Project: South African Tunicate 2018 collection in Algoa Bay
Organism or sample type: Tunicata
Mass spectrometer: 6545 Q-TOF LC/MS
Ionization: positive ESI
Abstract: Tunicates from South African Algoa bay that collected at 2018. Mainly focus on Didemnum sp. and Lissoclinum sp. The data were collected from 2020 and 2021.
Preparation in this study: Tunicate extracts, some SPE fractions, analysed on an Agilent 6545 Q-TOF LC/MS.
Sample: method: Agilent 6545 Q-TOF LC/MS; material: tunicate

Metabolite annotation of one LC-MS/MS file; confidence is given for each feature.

{"id": 1, "precursor_mz": 797.5479, "precursor_charge": "1+", "rt_s": 359, "peaks": [[86.097,41,"C5H12N+"],[184.073,57],[185.077,6],[331.224,44],[374.230,21],[596.499,4],[614.476,100],[738.471,39,"C38H70NNaO9P+ (C3H9N lost)"],[784.432,5],[797.541,34,"C41H79N2NaO9P+ (precursor)"]]}
C41H79N2NaO9P+; most likely C41H79N2O9P as [M+Na]+. No structure assigned. Confidence 0.93.
Chance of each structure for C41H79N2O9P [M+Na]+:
SM(d16:1/PGF1alpha), CCCCCCCCCCCC=CC(O)C(COP(=O)([O-])OCC[N+](C)(C)C)NC(=O)CCCCCCC1C(O)CC(O)C1C=CC(O)CCCCC, p=0.12
CCCCCCCCCCCCCCCC(O)C(COP(=O)([O-])OCC[N+](C)(C)C)NC(=O)CC=CCC1C(O)CC(O)C1C=CC(O)CCCCC, p=0.08
other, p=0.80

{"id": 2, "precursor_mz": 797.5435, "precursor_charge": "1+", "rt_s": 360, "peaks": [[86.096,33,"C5H12N+"],[104.107,4,"C5H14NO+"],[125.001,5],[184.073,55],[331.224,37],[374.230,18],[614.476,100],[738.469,34,"C38H70NNaO9P+ (C3H9N lost)"],[797.541,31,"C41H79N2NaO9P+ (precursor)"]]}
C41H79N2NaO9P+; most likely C41H79N2O9P as [M+Na]+. No structure assigned. Confidence 0.92.
Chance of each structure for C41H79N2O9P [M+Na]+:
SM(d16:1/PGF1alpha), CCCCCCCCCCCC=CC(O)C(COP(=O)([O-])OCC[N+](C)(C)C)NC(=O)CCCCCCC1C(O)CC(O)C1C=CC(O)CCCCC, p=0.12
CCCCCCCCCCCCCCCC(O)C(COP(=O)([O-])OCC[N+](C)(C)C)NC(=O)CC=CCC1C(O)CC(O)C1C=CC(O)CCCCC, p=0.08
other, p=0.80

{"id": 3, "precursor_mz": 668.4316, "precursor_charge": "1+", "rt_s": 361, "peaks": [[86.096,19,"C5H12N+"],[125.000,6],[146.982,24,"C2H5NaO4P+"],[184.073,100],[185.077,4],[451.256,7],[485.360,43],[609.352,28,"C31H55NaO8P+ (C3H9N lost)"],[636.424,6]]}
Ion formula C34H64NNaO8P+; adduct and structure open. Confidence 0.97.

{"id": 4, "precursor_mz": 646.4434, "precursor_charge": "1+", "rt_s": 362, "peaks": [[86.097,13,"C5H12N+"],[125.000,6,"C2H6O4P+"],[184.073,100],[463.338,6],[587.333,11],[646.447,9,"C34H65NO8P+ (precursor)"]]}
Fragments are those of a phosphatidylcholine. Mass fits PC 26:2, C34H64NO8P, as [M+H]+.

{"id": 5, "precursor_mz": 668.4263, "precursor_charge": "1+", "rt_s": 363, "peaks": [[86.097,29,"C5H12N+"],[146.982,28,"C2H5NaO4P+"],[184.073,19],[485.360,100],[609.353,90,"C31H55NaO8P+ (C3H9N lost)"],[668.426,14,"C34H64NNaO8P+ (precursor)"]]}
C34H64NNaO8P+; most likely C34H64NO8P as [M+Na]+. No structure assigned. Confidence 0.97.

{"id": 6, "precursor_mz": 668.4302, "precursor_charge": "1+", "rt_s": 369, "peaks": [[85.101,12,"C6H13+"],[86.097,34,"C5H12N+"],[125.000,4],[146.982,25,"C2H5NaO4P+"],[184.073,56],[483.441,26,"C30H59O4+"],[485.360,87],[609.352,100,"C31H55NaO8P+ (C3H9N lost)"],[668.423,17,"C34H64NNaO8P+ (precursor)"]]}
C34H64NNaO8P+; most likely C34H64NO8P as [M+Na]+. No structure assigned. Class: Glycerophospholipids. Confidence 0.96.

{"id": 7, "precursor_mz": 526.4314, "precursor_charge": "1+", "rt_s": 370, "peaks": [[89.060,100],[104.107,6],[133.086,69],[177.112,18],[184.073,6],[239.149,5,"C10H23O6+"],[283.176,4,"C12H27O7+"],[327.202,47,"C14H31O8+"]]}
C27H60NO8+; most likely C27H56O8 as [M+NH4]+. No structure assigned. Confidence 0.99.
Chance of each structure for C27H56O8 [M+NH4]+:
CCCCCCCCCCCCCOCCOCCOCCOCCOCCOCCOCCO, p=0.19
CCCCCCCCCCCC(C)OCCOCCOCCOCCOCCOCCOCCO (in silico), p=0.10
other, p=0.71

{"id": 8, "precursor_mz": 524.4094, "precursor_charge": "1+", "rt_s": 372, "peaks": [[86.097,11,"C5H12N+"],[104.107,100,"C5H14NO+"],[125.000,7,"C2H6O4P+"],[184.074,14],[524.408,26,"C27H59NO6P+ (precursor)"]]}
Ion formula C27H59NO6P+; adduct and structure open. Class: Glycerophospholipids. Confidence 1.00.

{"id": 9, "precursor_mz": 646.4465, "precursor_charge": "1+", "rt_s": 372, "peaks": [[86.097,11,"C5H12N+"],[125.000,4,"C2H6O4P+"],[184.073,100],[646.445,12,"C34H65NO8P+ (precursor)"]]}
Lipid: PC 26:2 (C34H64NO8P, [M+H]+).

{"id": 10, "precursor_mz": 694.4443, "precursor_charge": "1+", "rt_s": 373, "peaks": [[86.097,34,"C5H12N+"],[146.982,23,"C2H5NaO4P+"],[184.073,37],[511.376,100],[635.369,89,"C33H57NaO8P+ (C3H9N lost)"],[694.440,15,"C36H66NNaO8P+ (precursor)"]]}
C36H66NNaO8P+; most likely C36H66NO8P as [M+Na]+. No structure assigned. Class: Glycerophospholipids. Confidence 1.00.

{"id": 11, "precursor_mz": 570.4583, "precursor_charge": "1+", "rt_s": 374, "peaks": [[85.101,18,"C6H13+"],[89.060,100,"C4H9O2+"],[103.039,6],[133.086,52,"C6H13O3+"],[168.079,5],[177.112,20,"C8H17O4+"],[271.264,6,"C17H35O2+"],[315.290,5],[371.225,7],[553.433,14,"C29H61O9+ (NH3 lost)"]]}
Level 3: related to the [M+NH4]+ ion of Polidocanol, CCCCCCCCCCCCOCCOCCOCCOCCOCCOCCOCCOCCOCCO, with -CH2O (-30.0106 Da). So [M+NH4]+ of C29H60O9. Treat the relationship as a lead only.

{"id": 12, "precursor_mz": 682.4441, "precursor_charge": "1+", "rt_s": 383, "peaks": [[86.097,33,"C5H12N+"],[146.982,27,"C2H5NaO4P+"],[184.073,40],[499.376,100],[623.368,90,"C32H57NaO8P+ (C3H9N lost)"],[682.443,16,"C35H66NNaO8P+ (precursor)"]]}
C35H66NNaO8P+; most likely C35H66NO8P as [M+Na]+. No structure assigned. Confidence 0.97.

{"id": 13, "precursor_mz": 694.4398, "precursor_charge": "1+", "rt_s": 385, "peaks": [[86.097,41,"C5H12N+"],[146.982,20,"C2H5NaO4P+"],[184.073,55],[511.376,100],[635.369,83,"C33H57NaO8P+ (C3H9N lost)"],[694.437,14,"C36H66NNaO8P+ (precursor)"]]}
C36H66NNaO8P+; most likely C36H66NO8P as [M+Na]+. No structure assigned. Confidence 1.00.

{"id": 14, "precursor_mz": 812.5471, "precursor_charge": "1+", "rt_s": 387, "peaks": [[86.097,17,"C5H12N+"],[125.000,6,"C2H6O4P+"],[184.073,100],[629.499,15],[753.479,5],[812.544,9,"C44H79NO10P+ (precursor)"]]}
Ion formula C44H79NO10P+; adduct and structure open. Class: Glycerophospholipids. Confidence 0.97.

{"id": 15, "precursor_mz": 838.5617, "precursor_charge": "1+", "rt_s": 393, "peaks": [[86.096,19,"C5H12N+"],[104.107,4,"C5H14NO+"],[125.000,6,"C2H6O4P+"],[184.073,100],[655.490,18,"C34H72O9P+"],[779.479,13],[838.562,13,"C46H81NO10P+ (precursor)"]]}
Ion formula C46H81NO10P+; adduct and structure open. Class: Glycerophospholipids. Confidence 0.97.

{"id": 16, "precursor_mz": 842.5652, "precursor_charge": "1+", "rt_s": 463, "peaks": [[86.097,20,"C5H12N+"],[125.000,5,"C2H6O4P+"],[184.073,100],[185.077,5],[659.485,32,"C47H63O2+"],[783.475,12],[842.572,6,"C49H81NO8P+ (precursor)"]]}
The ion is best explained as C49H81NO8P+.

{"id": 17, "precursor_mz": 719.5084, "precursor_charge": "1+", "rt_s": 487, "peaks": [[86.097,35,"C5H12N+"],[146.982,18,"C2H5NaO4P+"],[184.073,37],[536.444,100],[660.434,53,"C36H64NNaO6P+ (C3H9N lost)"],[719.505,28,"C39H73N2NaO6P+ (precursor)"]]}
C39H73N2NaO6P+; most likely C39H73N2O6P as [M+Na]+. No structure assigned. Class: Sphingolipids. Confidence 0.92.

{"id": 18, "precursor_mz": 749.5194, "precursor_charge": "1+", "rt_s": 489, "peaks": [[86.097,34,"C5H12N+"],[146.981,7,"C2H5NaO4P+"],[184.073,33],[283.204,12],[566.454,100],[690.447,68,"C37H66NNaO7P+ (C3H9N lost)"],[749.520,37,"C40H75N2NaO7P+ (precursor)"]]}
Lipid SM 35:4;O3 (C40H75N2O7P, [M+Na]+); chains and positions are not fixed. Confidence 0.92.

{"id": 19, "precursor_mz": 719.5061, "precursor_charge": "1+", "rt_s": 494, "peaks": [[86.096,35,"C5H12N+"],[146.981,24,"C2H5NaO4P+"],[184.073,46],[185.077,6],[536.443,100],[660.435,47,"C36H64NNaO6P+ (C3H9N lost)"],[719.505,30,"C39H73N2NaO6P+ (precursor)"]]}
C39H73N2NaO6P+; most likely C39H73N2O6P as [M+Na]+. No structure assigned. Confidence 0.92.

{"id": 20, "precursor_mz": 749.5196, "precursor_charge": "1+", "rt_s": 494, "peaks": [[86.097,28,"C5H12N+"],[146.982,6,"C2H5NaO4P+"],[184.073,18],[283.203,14],[566.454,100],[690.447,63,"C37H66NNaO7P+ (C3H9N lost)"],[749.521,32,"C40H75N2NaO7P+ (precursor)"]]}
Lipid SM 35:4;O3 (C40H75N2O7P, [M+Na]+); chains and positions are not fixed. Confidence 0.92.
